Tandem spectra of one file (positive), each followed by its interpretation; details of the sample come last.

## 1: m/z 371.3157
101.0588:14[C5H9O2+] 111.0436:13[C6H7O2+] 113.1314:6 129.0543:100[C6H9O3+] 130.0583:6 147.0645:63[C6H11O4+] 148.0684:4 241.1799:11[C14H25O3+ (piece *C(=O)CCCCC(=O)OCC(CC)CCCC)] 259.1884:6[C14H27O4+ (piece *OC(=O)CCCCC(=O)OCC(CC)CCCC)] 371.3177:2[C22H43O4+ (precursor)]
Annotation: C22H42O4, seen as [M+H]+. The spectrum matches Di(2-ethylhexyl) adipate, CCCCC(CC)COC(=O)CCCCC(=O)OCC(CC)CCCC (MSI level 2). Belongs to Lipids and lipid-like molecules / Fatty Acyls. Retention 501 s.

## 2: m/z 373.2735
97.0648:25[C6H9O+] 109.0638:22[C7H9O+] 135.1167:3[C10H15+] 163.1123:2[C11H15O+] 175.1155:2 211.1470:3[C16H19+] 229.1581:4[C16H21O+] 236.2106:4 241.1932:3[C18H25+] 299.0880:3 338.2552:2 355.2681:7 371.2496:4 373.2736:100[C24H37O3+ (precursor)]
Annotation: Ion formula C24H37O3+; adduct and structure open. Likely class: Steroids and steroid derivatives. Retention 357 s.
Possible structures for C24H36O3 [M+H]+ (probability): CC(=O)OCC(C)C1CCC2C3CCC4=CC(=O)CCC4(C)C3CCC12C: 14% | Testosterone valerate, CCCCC(=O)OC1CCC2C3CCC4=CC(=O)CCC4(C)C3CCC12C: 9% | CC(C)OCC(=O)C1CCC2C3CCC4=CC(=O)CCC4(C)C3CCC12C: 5% | COC(=O)CCC1(C)CCC2C3CCC4=CC(=O)CCC4(C)C3CCC21C: 4% | CCC(OC(C)=O)C1CCC2C3CCC4=CC(=O)CCC4(C)C3CCC12C: 4% | not listed: 64%

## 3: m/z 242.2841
85.1000:6[C6H13+] 97.1025:1 99.1197:1 149.0920:1 242.2842:100[C16H36N+ (precursor)]
Annotation: Ion formula C16H36N+; adduct and structure open. Retention 403 s.

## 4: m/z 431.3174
133.1020:14 145.1002:23[C11H13+] 147.1183:30 173.1358:11 253.1954:57[C19H25+] 269.1894:16[C19H25O+] 271.2047:75[C19H27O+] 355.2615:42[C24H35O2+ loss of C3H8O2] 356.2676:13 413.3044:85[C27H41O3+ loss of H2O] 414.3077:17 415.2692:12 429.2991:23 431.3150:100[C27H43O4+ (precursor)]
Annotation: C27H43O4+; most likely C27H42O4 as [M+H]+. No structure assigned. Likely class: Steroids and steroid derivatives. Retention 362 s.

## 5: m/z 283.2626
85.0999:37 97.1015:24[C7H13+] 109.1013:31[C8H13+] 111.1157:26[C8H15+] 121.1009:42[C9H13+] 135.1155:34 139.1101:29 149.1320:23[C11H17+] 153.1278:41[C10H17O+] 177.1605:27 181.1577:34[C12H21O+] 247.2411:90[C18H31+ loss of 2 H2O] 248.2428:26 265.2524:100[C18H33O+ loss of H2O]
Annotation: Ion formula C18H35O2+; adduct and structure open. Retention 388 s.

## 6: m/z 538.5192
252.2644:9 256.2658:3 264.2689:100[C18H34N+] 265.2704:13 282.2794:25[C18H36NO+] 283.2869:4 479.3262:4 502.4988:10[C34H64NO+ loss of 2 H2O] 503.4990:3 520.5081:79[C34H66NO2+ loss of H2O] 521.5125:28 522.5199:3 536.5045:4 536.5620:4
Annotation: [M+H]+ of Cer 18:1;O2/16:0, C34H67NO3 (rule-based lipid annotation). Double-bond positions are not determined. Retention 594 s.

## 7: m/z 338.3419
81.0708:5 83.0847:7[C6H11+] 85.1002:4[C6H13+] 95.0847:6[C7H11+] 97.1012:11[C7H13+] 100.0757:5[C5H10NO+] 111.1177:5 114.0914:10[C6H12NO+] 128.1069:4[C7H14NO+] 254.2438:4 303.3013:10 321.3147:18[C22H41O+ loss of NH3] 322.3198:8 338.3416:100[C22H44NO+ (precursor)]
Annotation: C22H44NO+; most likely C22H43NO as [M+H]+. No structure assigned. Likely class: Fatty Acyls. Retention 502 s.

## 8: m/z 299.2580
81.0688:10[C6H9+] 83.0854:13[C6H11+] 95.0849:8[C7H11+] 97.1005:12[C7H13+] 109.1014:6[C8H13+] 111.1167:8[C8H15+] 123.1161:8[C9H15+] 141.1277:26[C9H17O+] 181.1596:7 245.2253:11[C18H29+ loss of 3 H2O] 253.2528:25[C17H33O+ loss of CH2O2] 263.2358:13[C18H31O+ loss of 2 H2O] 281.2462:16[C18H33O2+ loss of H2O] 299.2583:100[C18H35O3+ (precursor)]
Annotation: Ion formula C18H35O3+; adduct and structure open. Retention 398 s.

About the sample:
Source: Homo sapiens
Mass spectrometer: maXis impact HD
Extract: 90% ethanol-water
Material: stool (fecal swab)
Method: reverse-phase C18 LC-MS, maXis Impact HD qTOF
Study: American Gut Phase 1 - Metabolomics
